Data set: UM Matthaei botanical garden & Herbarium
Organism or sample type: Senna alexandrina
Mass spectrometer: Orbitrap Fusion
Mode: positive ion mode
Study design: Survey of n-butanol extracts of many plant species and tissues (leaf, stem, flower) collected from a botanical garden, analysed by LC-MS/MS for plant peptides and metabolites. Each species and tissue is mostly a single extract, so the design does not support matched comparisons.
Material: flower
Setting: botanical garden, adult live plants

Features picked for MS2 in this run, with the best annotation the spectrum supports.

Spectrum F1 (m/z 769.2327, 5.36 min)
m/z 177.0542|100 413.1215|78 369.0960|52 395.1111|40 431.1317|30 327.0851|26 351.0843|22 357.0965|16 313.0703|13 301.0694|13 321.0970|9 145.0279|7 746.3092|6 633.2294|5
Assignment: Likely formula C38H40O17 ([M+H]+, ion C38H41O17+).
Peak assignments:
  413.1215 C22H21O8+
  395.1111 C22H19O7+
  369.0960 C20H17O7+
  357.0965 C19H17O7+
  327.0851 C18H15O6+
  321.0970 C16H17O7+
  313.0703 C17H13O6+
  301.0694 C16H13O6+
  177.0542 C10H9O3+
  145.0279 C9H5O2+

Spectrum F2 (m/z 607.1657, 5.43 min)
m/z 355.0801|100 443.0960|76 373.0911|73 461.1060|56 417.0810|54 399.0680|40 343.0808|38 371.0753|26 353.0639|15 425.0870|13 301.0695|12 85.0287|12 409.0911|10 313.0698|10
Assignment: Likely formula C28H30O15 ([M+H]+, ion C28H31O15+).
Peak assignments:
  461.1060 C22H21O11+
  443.0960 C22H19O10+
  425.0870 C22H17O9+
  417.0810 C20H17O10+
  409.0911 C22H17O8+
  373.0911 C19H17O8+
  371.0753 C19H15O8+
  355.0801 C19H15O7+
  343.0808 C18H15O7+
  313.0698 C17H13O6+
  301.0695 C16H13O6+
  85.0287 C4H5O2+

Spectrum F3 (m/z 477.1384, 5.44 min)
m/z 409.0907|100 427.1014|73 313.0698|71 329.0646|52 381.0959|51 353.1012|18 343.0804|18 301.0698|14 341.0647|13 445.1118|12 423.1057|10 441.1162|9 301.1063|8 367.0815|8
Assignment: Likely formula C23H24O11 ([M+H]+, ion C23H25O11+).
Peak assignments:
  445.1118 C22H21O10+
  441.1162 C23H21O9+
  427.1014 C22H19O9+
  423.1057 C23H19O8+
  409.0907 C22H17O8+
  381.0959 C21H17O7+
  367.0815 C20H15O7+
  353.1012 C20H17O6+
  343.0804 C18H15O7+
  341.0647 C18H13O7+
  329.0646 C17H13O7+
  313.0698 C17H13O6+
  301.1063 C17H17O5+
  301.0698 C16H13O6+

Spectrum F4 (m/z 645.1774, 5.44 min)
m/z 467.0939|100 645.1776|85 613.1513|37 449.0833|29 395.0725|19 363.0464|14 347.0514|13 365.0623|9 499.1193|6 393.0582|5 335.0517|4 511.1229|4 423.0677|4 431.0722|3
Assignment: Likely formula C29H34O15 ([M+Na]+, ion C29H34NaO15+).
Peak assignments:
  645.1776 C29H34NaO15+ precursor
  613.1513 C28H30NaO14+
  499.1193 C23H24NaO11+
  467.0939 C22H20NaO10+
  449.0833 C22H18NaO9+
  395.0725 C19H16NaO8+
  393.0582 C19H14NaO8+
  365.0623 C18H14NaO7+
  363.0464 C18H12NaO7+
  347.0514 C18H12NaO6+
  335.0517 C17H12NaO6+

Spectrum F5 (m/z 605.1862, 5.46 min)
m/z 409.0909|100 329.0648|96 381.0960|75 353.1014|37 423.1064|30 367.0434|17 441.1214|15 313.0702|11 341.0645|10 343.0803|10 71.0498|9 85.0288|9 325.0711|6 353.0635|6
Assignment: Likely formula C29H32O14 ([M+H]+, ion C29H33O14+).
Peak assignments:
  423.1064 C23H19O8+
  409.0909 C22H17O8+
  381.0960 C21H17O7+
  367.0434 C19H11O8+
  353.1014 C20H17O6+
  343.0803 C18H15O7+
  341.0645 C18H13O7+
  329.0648 C17H13O7+
  325.0711 C18H13O6+
  313.0702 C17H13O6+
  85.0288 C4H5O2+
  71.0498 C4H7O+

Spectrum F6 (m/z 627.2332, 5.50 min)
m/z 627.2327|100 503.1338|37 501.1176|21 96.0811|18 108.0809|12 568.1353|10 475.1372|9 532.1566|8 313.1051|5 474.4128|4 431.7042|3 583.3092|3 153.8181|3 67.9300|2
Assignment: Formula only (level 4): C33H33F3N2O7, [M+H]+.
Peak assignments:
  627.2327 C33H34F3N2O7+ precursor
  503.1338 C26H22F3O7+
  501.1176 C26H20F3O7+
  108.0809 C7H10N+
  96.0811 C6H10N+

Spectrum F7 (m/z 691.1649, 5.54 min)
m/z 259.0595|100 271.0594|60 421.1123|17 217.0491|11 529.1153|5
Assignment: Unknown.

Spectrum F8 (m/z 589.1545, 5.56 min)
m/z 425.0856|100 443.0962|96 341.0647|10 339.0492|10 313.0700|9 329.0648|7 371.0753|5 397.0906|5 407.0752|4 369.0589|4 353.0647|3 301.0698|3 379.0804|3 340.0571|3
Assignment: Likely formula C28H28O14 ([M+H]+, ion C28H29O14+). Likely class: Flavonoids.
Peak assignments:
  443.0962 C22H19O10+
  425.0856 C22H17O9+
  397.0906 C21H17O8+
  371.0753 C19H15O8+
  341.0647 C18H13O7+
  339.0492 C18H11O7+
  329.0648 C17H13O7+
  313.0700 C17H13O6+

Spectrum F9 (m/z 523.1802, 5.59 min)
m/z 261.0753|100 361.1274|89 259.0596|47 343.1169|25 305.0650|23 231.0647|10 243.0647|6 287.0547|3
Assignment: Composition C25H31O12+; not identified further.
Peak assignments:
  361.1274 C19H21O7+
  343.1169 C19H19O6+
  305.0650 C15H13O7+
  261.0753 C14H13O5+
  259.0596 C14H11O5+
  243.0647 C14H11O4+
  231.0647 C13H11O4+

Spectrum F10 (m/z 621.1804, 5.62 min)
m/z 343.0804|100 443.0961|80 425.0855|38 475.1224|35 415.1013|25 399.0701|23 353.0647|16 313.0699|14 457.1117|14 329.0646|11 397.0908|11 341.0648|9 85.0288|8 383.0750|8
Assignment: Likely formula C29H32O15 ([M+H]+, ion C29H33O15+).
Peak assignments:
  475.1224 C23H23O11+
  457.1117 C23H21O10+
  443.0961 C22H19O10+
  425.0855 C22H17O9+
  415.1013 C21H19O9+
  399.0701 C20H15O9+
  397.0908 C21H17O8+
  383.0750 C20H15O8+
  353.0647 C19H13O7+
  343.0804 C18H15O7+
  341.0648 C18H13O7+
  329.0646 C17H13O7+
  313.0699 C17H13O6+
  85.0288 C4H5O2+

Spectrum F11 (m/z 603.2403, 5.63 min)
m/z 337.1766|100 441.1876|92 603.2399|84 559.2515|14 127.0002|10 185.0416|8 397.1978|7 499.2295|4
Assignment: Likely formula C29H40O12 ([M+Na]+, ion C29H40NaO12+).
Peak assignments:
  603.2399 C29H40NaO12+ precursor
  559.2515 C28H40NaO10+
  441.1876 C23H30NaO7+
  397.1978 C22H30NaO5+
  337.1766 C20H26NaO3+
  185.0416 C6H10NaO5+
  127.0002 C3H4NaO4+

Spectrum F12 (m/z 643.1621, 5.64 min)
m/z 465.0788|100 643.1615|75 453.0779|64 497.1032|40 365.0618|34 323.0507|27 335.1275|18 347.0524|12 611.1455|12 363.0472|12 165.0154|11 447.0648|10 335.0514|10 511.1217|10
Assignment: Likely formula C29H32O15 ([M+Na]+, ion C29H32NaO15+).
Peak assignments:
  643.1615 C29H32NaO15+ precursor
  511.1217 C24H24NaO11+
  465.0788 C22H18NaO10+
  453.0779 C21H18NaO10+
  365.0618 C18H14NaO7+
  363.0472 C18H12NaO7+
  347.0524 C18H12NaO6+
  335.0514 C17H12NaO6+
  165.0154 C6H6NaO4+

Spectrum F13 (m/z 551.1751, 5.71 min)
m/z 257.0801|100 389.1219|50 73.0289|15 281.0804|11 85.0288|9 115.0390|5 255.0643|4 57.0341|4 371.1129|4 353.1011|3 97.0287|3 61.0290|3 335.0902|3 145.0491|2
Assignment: Likely formula C26H30O13 ([M+H]+, ion C26H31O13+).
Peak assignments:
  389.1219 C20H21O8+
  281.0804 C17H13O4+
  257.0801 C15H13O4+
  255.0643 C15H11O4+
  115.0390 C5H7O3+
  85.0288 C4H5O2+
  73.0289 C3H5O2+
Possible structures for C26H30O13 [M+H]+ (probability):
  O=C1CC(c2ccccc2)Oc2cc(OC3OC(COC4OCC(O)C(O)C4O)C(O)C(O)C3O)cc(O)c21 (in silico), p=0.13
  O=C1CC(c2ccccc2)Oc2cc(OC3OC(CO)C(O)C(O)C3OC3OCC(O)C(O)C3O)cc(O)c21, p=0.06
  none of these, p=0.81

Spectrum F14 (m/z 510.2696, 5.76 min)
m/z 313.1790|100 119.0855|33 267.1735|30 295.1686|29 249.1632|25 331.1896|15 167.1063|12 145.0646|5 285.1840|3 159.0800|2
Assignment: Likely formula C26H36O9 ([M+NH4]+, ion C26H40NO9+).
Peak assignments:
  331.1896 C20H27O4+
  313.1790 C20H25O3+
  267.1735 C19H23O+
  249.1632 C19H21+
  167.1063 C10H15O2+
  145.0646 C10H9O+
  119.0855 C9H11+

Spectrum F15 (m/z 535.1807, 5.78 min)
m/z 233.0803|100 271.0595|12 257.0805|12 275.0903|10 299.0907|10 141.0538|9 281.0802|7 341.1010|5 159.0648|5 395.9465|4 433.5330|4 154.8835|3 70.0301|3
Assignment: The ion is best explained as C26H31O12+.
Peak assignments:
  341.1010 C19H17O6+
  299.0907 C17H15O5+
  281.0802 C17H13O4+
  275.0903 C15H15O5+
  271.0595 C15H11O5+
  257.0805 C15H13O4+
  233.0803 C13H13O4+
  159.0648 C7H11O4+

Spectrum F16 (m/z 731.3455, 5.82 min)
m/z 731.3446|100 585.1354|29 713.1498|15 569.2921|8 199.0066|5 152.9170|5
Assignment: No confident match or formula.

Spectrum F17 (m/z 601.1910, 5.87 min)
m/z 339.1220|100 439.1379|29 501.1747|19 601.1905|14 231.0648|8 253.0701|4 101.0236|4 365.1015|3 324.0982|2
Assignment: C30H33O13+ fits the precursor and fragments; [M+H]+ of C30H32O13. Structure not assigned.
Peak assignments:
  601.1905 C30H33O13+ precursor
  501.1747 C26H29O10+
  439.1379 C24H23O8+
  339.1220 C20H19O5+
  253.0701 C12H13O6+
  231.0648 C13H11O4+

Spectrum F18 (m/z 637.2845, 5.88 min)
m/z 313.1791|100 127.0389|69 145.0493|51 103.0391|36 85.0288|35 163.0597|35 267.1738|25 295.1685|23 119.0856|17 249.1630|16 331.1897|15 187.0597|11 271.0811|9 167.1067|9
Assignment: Composition C32H45O13+; not identified further.
Peak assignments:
  331.1897 C20H27O4+
  313.1791 C20H25O3+
  295.1685 C20H23O2+
  271.0811 C12H15O7+
  267.1738 C19H23O+
  249.1630 C19H21+
  187.0597 C8H11O5+
  167.1067 C10H15O2+
  163.0597 C6H11O5+
  145.0493 C6H9O4+
  127.0389 C6H7O3+
  119.0856 C9H11+
  103.0391 C4H7O3+
  85.0288 C4H5O2+

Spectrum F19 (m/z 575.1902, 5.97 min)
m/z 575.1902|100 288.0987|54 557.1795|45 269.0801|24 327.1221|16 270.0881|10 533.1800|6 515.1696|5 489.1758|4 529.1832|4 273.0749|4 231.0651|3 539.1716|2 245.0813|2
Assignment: Composition C32H31O10+; not identified further.
Peak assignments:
  575.1902 C32H31O10+ precursor
  557.1795 C32H29O9+
  533.1800 C30H29O9+
  515.1696 C30H27O8+
  327.1221 C19H19O5+
  288.0987 C16H16O5+•
  273.0749 C15H13O5+
  270.0881 C16H14O4+•
  269.0801 C16H13O4+
  231.0651 C13H11O4+

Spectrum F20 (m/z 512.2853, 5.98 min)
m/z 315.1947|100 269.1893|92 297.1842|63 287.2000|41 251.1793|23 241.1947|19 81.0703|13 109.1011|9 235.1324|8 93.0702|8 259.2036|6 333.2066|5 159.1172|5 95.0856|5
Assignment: Likely formula C26H38O9 ([M+NH4]+, ion C26H42NO9+).
Peak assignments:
  333.2066 C20H29O4+
  315.1947 C20H27O3+
  287.2000 C19H27O2+
  269.1893 C19H25O+
  251.1793 C19H23+
  241.1947 C18H25+
  235.1324 C14H19O3+
  159.1172 C12H15+
  109.1011 C8H13+
  95.0856 C7H11+
  93.0702 C7H9+
  81.0703 C6H9+

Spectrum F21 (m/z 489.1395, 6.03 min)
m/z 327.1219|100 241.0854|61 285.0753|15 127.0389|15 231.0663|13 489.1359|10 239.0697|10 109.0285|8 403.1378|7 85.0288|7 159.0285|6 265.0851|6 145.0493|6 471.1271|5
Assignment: Likely formula C24H24O11 ([M+H]+, ion C24H25O11+).
Peak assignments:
  489.1359 C24H25O11+ precursor
  471.1271 C24H23O10+
  403.1378 C21H23O8+
  327.1219 C19H19O5+
  285.0753 C16H13O5+
  265.0851 C17H13O3+
  241.0854 C15H13O3+
  239.0697 C15H11O3+
  231.0663 C13H11O4+
  159.0285 C6H7O5+
  145.0493 C6H9O4+
  127.0389 C6H7O3+
  109.0285 C6H5O2+
  85.0288 C4H5O2+

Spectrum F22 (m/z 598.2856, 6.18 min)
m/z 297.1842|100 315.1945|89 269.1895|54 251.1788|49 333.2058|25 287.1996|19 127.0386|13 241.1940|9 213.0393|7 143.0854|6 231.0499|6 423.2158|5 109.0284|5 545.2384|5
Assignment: Likely formula C29H40O12 ([M+NH4]+, ion C29H44NO12+).
Peak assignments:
  545.2384 C29H37O10+
  423.2158 C26H31O5+
  333.2058 C20H29O4+
  315.1945 C20H27O3+
  297.1842 C20H25O2+
  287.1996 C19H27O2+
  269.1895 C19H25O+
  251.1788 C19H23+
  231.0499 C9H11O7+
  213.0393 C9H9O6+
  143.0854 C11H11+
  127.0386 C6H7O3+
  109.0284 C6H5O2+

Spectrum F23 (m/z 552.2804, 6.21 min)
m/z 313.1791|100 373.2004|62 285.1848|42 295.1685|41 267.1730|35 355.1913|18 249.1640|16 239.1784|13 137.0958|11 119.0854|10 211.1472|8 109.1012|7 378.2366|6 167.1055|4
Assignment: Likely formula C28H38O10 ([M+NH4]+, ion C28H42NO10+).
Peak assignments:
  373.2004 C22H29O5+
  355.1913 C22H27O4+
  313.1791 C20H25O3+
  295.1685 C20H23O2+
  285.1848 C19H25O2+
  249.1640 C19H21+
  239.1784 C18H23+
  137.0958 C9H13O+
  119.0854 C9H11+
  109.1012 C8H13+
Possible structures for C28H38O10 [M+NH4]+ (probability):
  C=C1C(OC(C)=O)CC(=O)C(C)(C)C=CC(C)C(=O)C2(OC(C)=O)CC(C)C(OC(C)=O)C2C1OC(C)=O, p=0.17
  CC(=O)OC1CC2C(C)C(=O)C3(C(OC(C)=O)CC4C5(C)CCCC4(C(OC(C)=O)OC5)C13)C2OC(C)=O, p=0.08
  CC(=O)OC1CC2C3OC(=O)C4C(OC(C)=O)CCC(C)(C(OC(C)=O)C(OC(C)=O)C(=C1C)C2(C)C)C34, p=0.06
  none of these, p=0.69

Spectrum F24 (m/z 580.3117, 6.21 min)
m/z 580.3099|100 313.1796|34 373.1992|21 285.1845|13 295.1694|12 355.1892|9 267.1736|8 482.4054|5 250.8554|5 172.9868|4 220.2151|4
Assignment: Composition C30H46NO10+; not identified further.
Peak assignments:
  580.3099 C30H46NO10+ precursor
  355.1892 C22H27O4+
  313.1796 C20H25O3+
  295.1694 C20H23O2+
  285.1845 C19H25O2+
  267.1736 C19H23O+

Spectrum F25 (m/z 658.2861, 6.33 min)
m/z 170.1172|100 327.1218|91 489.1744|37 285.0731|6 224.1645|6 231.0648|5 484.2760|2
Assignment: Composition C34H44NO12+; not identified further. Another ion of the same compound would help confirm this.
Peak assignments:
  489.1744 C25H29O10+
  327.1218 C19H19O5+
  231.0648 C13H11O4+
  224.1645 C13H22NO2+
  170.1172 C9H16NO2+

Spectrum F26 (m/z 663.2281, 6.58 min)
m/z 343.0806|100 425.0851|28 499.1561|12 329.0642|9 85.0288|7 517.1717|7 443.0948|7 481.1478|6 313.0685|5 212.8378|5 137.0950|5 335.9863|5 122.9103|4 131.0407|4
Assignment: Likely formula C32H38O15 ([M+H]+, ion C32H39O15+).
Peak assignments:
  517.1717 C26H29O11+
  481.1478 C26H25O9+
  425.0851 C22H17O9+
  343.0806 C18H15O7+
  329.0642 C17H13O7+
  85.0288 C4H5O2+

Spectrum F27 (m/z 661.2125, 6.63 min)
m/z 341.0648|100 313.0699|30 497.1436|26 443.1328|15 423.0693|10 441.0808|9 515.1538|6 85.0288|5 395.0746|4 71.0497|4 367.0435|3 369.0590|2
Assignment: Ion formula probably C32H37O15+.
Peak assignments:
  515.1538 C26H27O11+
  497.1436 C26H25O10+
  443.1328 C23H23O9+
  441.0808 C22H17O10+
  423.0693 C22H15O9+
  395.0746 C21H15O8+
  341.0648 C18H13O7+
  313.0699 C17H13O6+
  85.0288 C4H5O2+
  71.0497 C4H7O+

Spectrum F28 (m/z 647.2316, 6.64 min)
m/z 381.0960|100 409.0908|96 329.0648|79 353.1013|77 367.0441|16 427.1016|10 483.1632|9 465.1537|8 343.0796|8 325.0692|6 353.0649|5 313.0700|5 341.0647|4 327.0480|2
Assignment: Likely formula C32H38O14 ([M+H]+, ion C32H39O14+).
Peak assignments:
  483.1632 C26H27O9+
  465.1537 C26H25O8+
  427.1016 C22H19O9+
  409.0908 C22H17O8+
  381.0960 C21H17O7+
  367.0441 C19H11O8+
  353.1013 C20H17O6+
  353.0649 C19H13O7+
  341.0647 C18H13O7+
  329.0648 C17H13O7+
  313.0700 C17H13O6+

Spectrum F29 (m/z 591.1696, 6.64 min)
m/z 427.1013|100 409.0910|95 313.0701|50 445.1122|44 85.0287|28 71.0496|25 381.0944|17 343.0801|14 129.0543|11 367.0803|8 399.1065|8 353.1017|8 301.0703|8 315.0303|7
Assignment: Likely formula C28H30O14 ([M+H]+, ion C28H31O14+).
Peak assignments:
  445.1122 C22H21O10+
  427.1013 C22H19O9+
  409.0910 C22H17O8+
  399.1065 C21H19O8+
  367.0803 C20H15O7+
  353.1017 C20H17O6+
  343.0801 C18H15O7+
  313.0701 C17H13O6+
  301.0703 C16H13O6+
  129.0543 C6H9O3+
  85.0287 C4H5O2+
  71.0496 C4H7O+
Possible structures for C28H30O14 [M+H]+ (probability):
  COc1cc(-c2cc(=O)c3c(O)c(C4OC(C)C(O)C(=O)C4OC4OC(C)C(O)C(O)C4O)c(O)cc3o2)ccc1O (in silico), p=0.12
  none of these, p=0.88

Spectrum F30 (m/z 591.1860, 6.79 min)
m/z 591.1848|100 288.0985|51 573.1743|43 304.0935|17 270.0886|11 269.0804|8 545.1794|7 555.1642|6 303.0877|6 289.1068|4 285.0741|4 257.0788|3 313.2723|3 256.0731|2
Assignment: Likely formula C32H30O11 ([M+H]+, ion C32H31O11+).
Peak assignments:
  591.1848 C32H31O11+ precursor
  573.1743 C32H29O10+
  555.1642 C32H27O9+
  545.1794 C31H29O9+
  304.0935 C16H16O6+•
  303.0877 C16H15O6+
  289.1068 C16H17O5+
  288.0985 C16H16O5+•
  270.0886 C16H14O4+•
  269.0804 C16H13O4+
